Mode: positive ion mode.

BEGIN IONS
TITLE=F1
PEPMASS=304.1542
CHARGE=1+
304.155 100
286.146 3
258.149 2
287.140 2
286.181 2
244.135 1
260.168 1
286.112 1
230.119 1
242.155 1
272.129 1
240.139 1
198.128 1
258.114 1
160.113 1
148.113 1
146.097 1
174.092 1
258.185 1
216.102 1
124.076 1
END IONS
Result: Composition C17H22NO4+; not identified further. (p = 0.98). It comes off at 0.7 min.
Peak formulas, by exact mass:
- 124.076 = C7H10NO+
- 146.097 = C10H12N+
- 148.113 = C10H14N+
- 160.113 = C11H14N+
- 174.092 = C11H12NO+
- 198.128 = C14H16N+
- 216.102 = C13H14NO2+ loss of C4H8O2
- 230.119 = C14H16NO2+ loss of C3H6O2
- 240.139 = C16H18NO+ loss of CH2O2 + H2O
- 242.155 = C16H20NO+ loss of CH2O3
- 244.135 = C15H18NO2+ loss of C2H4O2
- 258.114 = C15H16NO3+ loss of C2H6O
- 258.149 = C16H20NO2+ loss of CH2O2
- 272.129 = C16H18NO3+ loss of CH4O
- 286.146 = C17H20NO3+ loss of H2O
- 304.155 = C17H22NO4+ (precursor)

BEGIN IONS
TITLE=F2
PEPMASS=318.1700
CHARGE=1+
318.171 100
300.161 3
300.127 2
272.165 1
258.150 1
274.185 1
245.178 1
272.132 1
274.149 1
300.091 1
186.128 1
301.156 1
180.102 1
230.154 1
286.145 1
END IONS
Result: Composition C18H24NO4+; not identified further. (p = 0.97). It comes off at 0.7 min.
Peak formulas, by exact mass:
- 180.102 = C10H14NO2+
- 186.128 = C13H16N+
- 230.154 = C15H20NO+ loss of C3H4O3
- 245.178 = C16H23NO+•
- 258.150 = C16H20NO2+ loss of C2H4O2
- 272.165 = C17H22NO2+ loss of CH2O2
- 286.145 = C17H20NO3+ loss of CH4O
- 300.161 = C18H22NO3+ loss of H2O
- 318.171 = C18H24NO4+ (precursor)

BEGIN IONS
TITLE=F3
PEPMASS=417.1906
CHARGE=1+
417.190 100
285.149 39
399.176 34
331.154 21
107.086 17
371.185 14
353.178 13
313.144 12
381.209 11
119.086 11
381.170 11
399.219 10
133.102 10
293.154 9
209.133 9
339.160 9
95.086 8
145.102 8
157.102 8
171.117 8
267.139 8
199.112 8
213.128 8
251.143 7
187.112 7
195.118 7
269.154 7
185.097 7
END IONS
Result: Composition C23H29O7+; not identified further. (p = 1.00). It comes off at 8.0 min.
Peak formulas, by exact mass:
- 95.086 = C7H11+
- 107.086 = C8H11+
- 119.086 = C9H11+
- 133.102 = C10H13+
- 145.102 = C11H13+
- 157.102 = C12H13+
- 171.117 = C13H15+
- 185.097 = C13H13O+
- 187.112 = C13H15O+
- 195.118 = C15H15+
- 199.112 = C14H15O+
- 209.133 = C16H17+
- 213.128 = C15H17O+
- 251.143 = C18H19O+
- 267.139 = C18H19O2+
- 269.154 = C18H21O2+
- 285.149 = C18H21O3+
- 293.154 = C20H21O2+
- 313.144 = C19H21O4+
- 331.154 = C19H23O5+ loss of C4H6O2
- 339.160 = C21H23O4+ loss of C2H6O3
- 381.170 = C23H25O5+ loss of 2 H2O
- 417.190 = C23H29O7+ (precursor)

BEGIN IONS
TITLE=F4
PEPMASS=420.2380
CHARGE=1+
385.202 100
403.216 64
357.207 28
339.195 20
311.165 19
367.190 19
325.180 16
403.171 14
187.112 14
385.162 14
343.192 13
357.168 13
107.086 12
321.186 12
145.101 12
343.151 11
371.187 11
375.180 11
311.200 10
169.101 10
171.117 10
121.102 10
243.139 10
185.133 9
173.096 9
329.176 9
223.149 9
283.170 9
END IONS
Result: Likely formula C23H30O6 ([M+NH4]+, ion C23H34NO6+). (p = 0.93). It comes off at 8.8 min.
Peak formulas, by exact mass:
- 107.086 = C8H11+
- 121.102 = C9H13+
- 145.101 = C11H13+
- 169.101 = C13H13+
- 171.117 = C13H15+
- 173.096 = C12H13O+
- 185.133 = C14H17+
- 187.112 = C13H15O+
- 223.149 = C17H19+
- 243.139 = C16H19O2+
- 283.170 = C19H23O2+
- 311.165 = C20H23O3+
- 311.200 = C21H27O2+
- 321.186 = C22H25O2+ loss of CH9NO4
- 325.180 = C21H25O3+ loss of C2H9NO3
- 329.176 = C20H25O4+ loss of C3H9NO2
- 343.192 = C21H27O4+ loss of C2H7NO2
- 357.207 = C22H29O4+ loss of CH5NO2
- 367.190 = C23H27O4+ loss of 2 H2O + NH3
- 371.187 = C22H27O5+ loss of CH7NO
- 375.180 = C21H27O6+ loss of C2H7N
- 385.202 = C23H29O5+ loss of H2O + NH3

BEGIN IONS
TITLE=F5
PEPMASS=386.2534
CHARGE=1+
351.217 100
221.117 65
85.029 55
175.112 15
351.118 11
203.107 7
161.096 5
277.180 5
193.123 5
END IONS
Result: Likely formula C20H32O6 ([M+NH4]+, ion C20H36NO6+). (p = 0.93). It comes off at 9.0 min.
Peak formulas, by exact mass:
- 85.029 = C4H5O2+
- 161.096 = C11H13O+
- 175.112 = C12H15O+
- 193.123 = C12H17O2+
- 203.107 = C13H15O2+
- 277.180 = C17H25O3+
- 351.217 = C20H31O5+ loss of H2O + NH3

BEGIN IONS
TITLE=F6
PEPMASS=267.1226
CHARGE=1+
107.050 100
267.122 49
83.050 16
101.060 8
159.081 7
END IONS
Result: Composition C14H19O5+; not identified further. (p = 0.99). It comes off at 9.3 min.
Peak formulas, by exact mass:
- 83.050 = C5H7O+
- 101.060 = C5H9O2+
- 107.050 = C7H7O+
- 159.081 = C11H11O+
- 267.122 = C14H19O5+ (precursor)

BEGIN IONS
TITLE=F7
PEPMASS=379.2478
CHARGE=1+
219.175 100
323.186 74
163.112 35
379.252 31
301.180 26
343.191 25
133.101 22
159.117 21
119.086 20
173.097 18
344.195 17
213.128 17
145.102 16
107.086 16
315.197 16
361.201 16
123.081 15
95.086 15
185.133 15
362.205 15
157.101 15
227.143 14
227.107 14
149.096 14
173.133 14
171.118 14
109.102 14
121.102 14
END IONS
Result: Likely formula C22H34O5 ([M+H]+, ion C22H35O5+). (p = 1.00). It comes off at 9.3 min.
Peak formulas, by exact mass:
- 95.086 = C7H11+
- 107.086 = C8H11+
- 109.102 = C8H13+
- 119.086 = C9H11+
- 121.102 = C9H13+
- 123.081 = C8H11O+
- 133.101 = C10H13+
- 145.102 = C11H13+
- 149.096 = C10H13O+
- 157.101 = C12H13+
- 159.117 = C12H15+
- 163.112 = C11H15O+
- 171.118 = C13H15+
- 173.097 = C12H13O+
- 173.133 = C13H17+
- 185.133 = C14H17+
- 219.175 = C15H23O+
- 301.180 = C19H25O3+ loss of C3H10O2
- 315.197 = C20H27O3+ loss of C2H8O2
- 323.186 = C18H27O5+ loss of C4H8
- 379.252 = C22H35O5+ (precursor)
Chance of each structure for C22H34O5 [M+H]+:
- Pleuromutilin, C=CC1(C)CC(OC(=O)CO)C2(C)C(C)CCC3(CCC(=O)C32)C(C)C1O 0.12
- none of these 0.88

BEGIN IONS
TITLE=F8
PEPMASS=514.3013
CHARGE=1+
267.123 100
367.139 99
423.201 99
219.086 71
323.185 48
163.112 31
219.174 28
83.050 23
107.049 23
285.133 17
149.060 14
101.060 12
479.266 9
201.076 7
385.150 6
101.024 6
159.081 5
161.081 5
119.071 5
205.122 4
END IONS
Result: Likely formula C26H40O9 ([M+NH4]+, ion C26H44NO9+). Class: Benzene and substituted derivatives. (p = 0.97). It comes off at 9.5 min.
Peak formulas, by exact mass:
- 83.050 = C5H7O+
- 101.024 = C4H5O3+
- 101.060 = C5H9O2+
- 107.049 = C7H7O+
- 119.071 = C5H11O3+
- 149.060 = C9H9O2+
- 159.081 = C11H11O+
- 161.081 = C7H13O4+
- 163.112 = C11H15O+
- 201.076 = C9H13O5+
- 205.122 = C13H17O2+
- 219.086 = C9H15O6+
- 219.174 = C15H23O+
- 267.123 = C14H19O5+
- 285.133 = C14H21O6+
- 323.185 = C18H27O5+
- 385.150 = C18H25O9+
- 479.266 = C26H39O8+ loss of H2O + NH3
Chance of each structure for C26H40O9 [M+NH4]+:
- CC(C)(C)c1cc(CCC(=O)OCC(CO)(CO)COC(=O)CCC(=O)O)cc(C(C)(C)C)c1O (in silico) 0.17
- none of these 0.83

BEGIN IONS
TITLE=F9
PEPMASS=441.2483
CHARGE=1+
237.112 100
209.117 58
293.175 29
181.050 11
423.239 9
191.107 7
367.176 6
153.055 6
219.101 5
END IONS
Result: Best ion formula, uncertain: C23H37O8+. (p = 0.80). It comes off at 9.6 min.
Peak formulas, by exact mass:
- 153.055 = C8H9O3+
- 181.050 = C9H9O4+
- 191.107 = C12H15O2+
- 209.117 = C12H17O3+
- 219.101 = C13H15O3+
- 237.112 = C13H17O4+
- 293.175 = C17H25O4+
- 367.176 = C19H27O7+ loss of C4H10O
- 423.239 = C23H35O7+ loss of H2O

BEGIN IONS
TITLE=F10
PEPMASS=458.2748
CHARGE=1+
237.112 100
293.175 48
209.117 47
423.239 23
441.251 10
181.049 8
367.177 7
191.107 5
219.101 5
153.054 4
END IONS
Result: Likely formula C23H36O8 ([M+NH4]+, ion C23H40NO8+). (p = 0.76). It comes off at 9.6 min.
Peak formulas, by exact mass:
- 153.054 = C8H9O3+
- 181.049 = C9H9O4+
- 191.107 = C12H15O2+
- 209.117 = C12H17O3+
- 237.112 = C13H17O4+
- 293.175 = C17H25O4+
- 423.239 = C23H35O7+ loss of H2O + NH3
- 441.251 = C23H37O8+ loss of NH3

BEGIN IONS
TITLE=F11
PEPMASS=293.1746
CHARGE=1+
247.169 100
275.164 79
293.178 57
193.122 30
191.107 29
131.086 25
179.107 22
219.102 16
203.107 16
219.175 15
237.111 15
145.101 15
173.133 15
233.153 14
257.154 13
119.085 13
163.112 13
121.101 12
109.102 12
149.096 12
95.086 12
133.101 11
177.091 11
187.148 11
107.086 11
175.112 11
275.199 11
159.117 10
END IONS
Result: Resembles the [M+H]+ spectrum of Terrecyclic Acid (C=C1C(=O)CC2C3CCC(C(=O)O)C12CC3(C)C, m/z 249.1485); the precursor differs by +C2H4O. 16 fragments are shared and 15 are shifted. That gives C17H24O4 ([M+H]+). The link is tentative. It comes off at 9.8 min.
Peak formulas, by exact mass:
- 95.086 = C7H11+
- 107.086 = C8H11+
- 119.085 = C9H11+
- 121.101 = C9H13+
- 131.086 = C10H11+
- 133.101 = C10H13+
- 145.101 = C11H13+
- 149.096 = C10H13O+
- 159.117 = C12H15+
- 163.112 = C11H15O+
- 175.112 = C12H15O+
- 177.091 = C11H13O2+
- 187.148 = C14H19+
- 191.107 = C12H15O2+
- 219.102 = C13H15O3+ loss of C4H10O
- 219.175 = C15H23O+ loss of C2H2O3
- 247.169 = C16H23O2+ loss of CH2O2
- 257.154 = C17H21O2+ loss of 2 H2O
- 275.164 = C17H23O3+ loss of H2O
- 293.178 = C17H25O4+ (precursor)

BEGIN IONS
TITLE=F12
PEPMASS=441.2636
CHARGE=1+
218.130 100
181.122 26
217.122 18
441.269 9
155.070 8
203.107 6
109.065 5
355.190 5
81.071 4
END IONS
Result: Composition C27H37O5+; not identified further. (p = 0.91). It comes off at 10.5 min.
Peak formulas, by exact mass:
- 81.071 = C6H9+
- 109.065 = C7H9O+
- 155.070 = C8H11O3+
- 181.122 = C11H17O2+
- 203.107 = C13H15O2+
- 217.122 = C14H17O2+
- 218.130 = C14H18O2+•
- 441.269 = C27H37O5+ (precursor)

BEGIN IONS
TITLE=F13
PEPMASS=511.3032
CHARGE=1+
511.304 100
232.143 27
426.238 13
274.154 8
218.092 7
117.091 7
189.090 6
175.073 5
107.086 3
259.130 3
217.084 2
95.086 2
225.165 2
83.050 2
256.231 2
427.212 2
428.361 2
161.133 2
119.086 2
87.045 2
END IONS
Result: Likely formula C29H44O6 ([M+Na]+, ion C29H44NaO6+). This ion alone may not settle the call. (p = 0.90). It comes off at 10.8 min.
Peak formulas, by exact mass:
- 83.050 = C5H7O+
- 87.045 = C4H7O2+
- 95.086 = C7H11+
- 107.086 = C8H11+
- 117.091 = C6H13O2+
- 119.086 = C9H11+
- 161.133 = C12H17+
- 175.073 = C9H12NaO2+
- 189.090 = C10H14NaO2+
- 217.084 = C11H14NaO3+
- 218.092 = C11H15NaO3+•
- 225.165 = C17H21+
- 426.238 = C24H35NaO5+•
- 427.212 = C23H32NaO6+ loss of C6H12
- 511.304 = C29H44NaO6+ (precursor)

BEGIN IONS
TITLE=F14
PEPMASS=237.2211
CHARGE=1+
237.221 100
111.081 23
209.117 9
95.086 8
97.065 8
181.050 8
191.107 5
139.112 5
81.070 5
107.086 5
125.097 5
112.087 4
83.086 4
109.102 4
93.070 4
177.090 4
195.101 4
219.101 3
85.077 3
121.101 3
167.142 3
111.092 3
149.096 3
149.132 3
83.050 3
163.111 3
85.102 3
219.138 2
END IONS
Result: Likely formula C16H28O ([M+H]+, ion C16H29O+). (p = 0.90). It comes off at 11.1 min.
Peak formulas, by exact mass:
- 81.070 = C6H9+
- 83.050 = C5H7O+
- 83.086 = C6H11+
- 85.102 = C6H13+
- 93.070 = C7H9+
- 95.086 = C7H11+
- 97.065 = C6H9O+
- 107.086 = C8H11+
- 109.102 = C8H13+
- 111.081 = C7H11O+
- 121.101 = C9H13+
- 125.097 = C8H13O+
- 139.112 = C9H15O+ loss of C7H14
- 149.132 = C11H17+ loss of C5H12O
- 237.221 = C16H29O+ (precursor)

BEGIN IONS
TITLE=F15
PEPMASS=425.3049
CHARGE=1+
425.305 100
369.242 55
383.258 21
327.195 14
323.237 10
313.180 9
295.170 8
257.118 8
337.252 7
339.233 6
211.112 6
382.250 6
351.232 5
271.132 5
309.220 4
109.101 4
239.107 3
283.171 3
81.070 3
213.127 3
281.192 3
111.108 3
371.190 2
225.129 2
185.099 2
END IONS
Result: Composition C28H41O3+; not identified further. (p = 0.98). It comes off at 11.8 min.
Peak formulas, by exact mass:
- 81.070 = C6H9+
- 109.101 = C8H13+
- 211.112 = C15H15O+
- 213.127 = C15H17O+
- 225.129 = C16H17O+
- 239.107 = C16H15O2+
- 257.118 = C16H17O3+
- 281.192 = C20H25O+
- 283.171 = C19H23O2+
- 295.170 = C20H23O2+
- 313.180 = C20H25O3+
- 323.237 = C23H31O+
- 339.233 = C23H31O2+ loss of C5H10O
- 369.242 = C24H33O3+ loss of C4H8
- 382.250 = C25H34O3+•
- 383.258 = C25H35O3+ loss of C3H6
- 425.305 = C28H41O3+ (precursor)

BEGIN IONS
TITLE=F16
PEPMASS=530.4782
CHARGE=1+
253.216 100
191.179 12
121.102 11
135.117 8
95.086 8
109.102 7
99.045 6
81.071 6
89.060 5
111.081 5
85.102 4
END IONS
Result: Likely formula C31H60O5 ([M+NH4]+, ion C31H64NO5+). (p = 0.82). It comes off at 11.9 min.
Peak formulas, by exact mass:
- 81.071 = C6H9+
- 85.102 = C6H13+
- 95.086 = C7H11+
- 99.045 = C5H7O2+
- 109.102 = C8H13+
- 111.081 = C7H11O+
- 121.102 = C9H13+
- 135.117 = C10H15+
- 191.179 = C14H23+
- 253.216 = C16H29O2+

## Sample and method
Source given for the study: environmental samples
Acquired on: Q Exactive
Preparation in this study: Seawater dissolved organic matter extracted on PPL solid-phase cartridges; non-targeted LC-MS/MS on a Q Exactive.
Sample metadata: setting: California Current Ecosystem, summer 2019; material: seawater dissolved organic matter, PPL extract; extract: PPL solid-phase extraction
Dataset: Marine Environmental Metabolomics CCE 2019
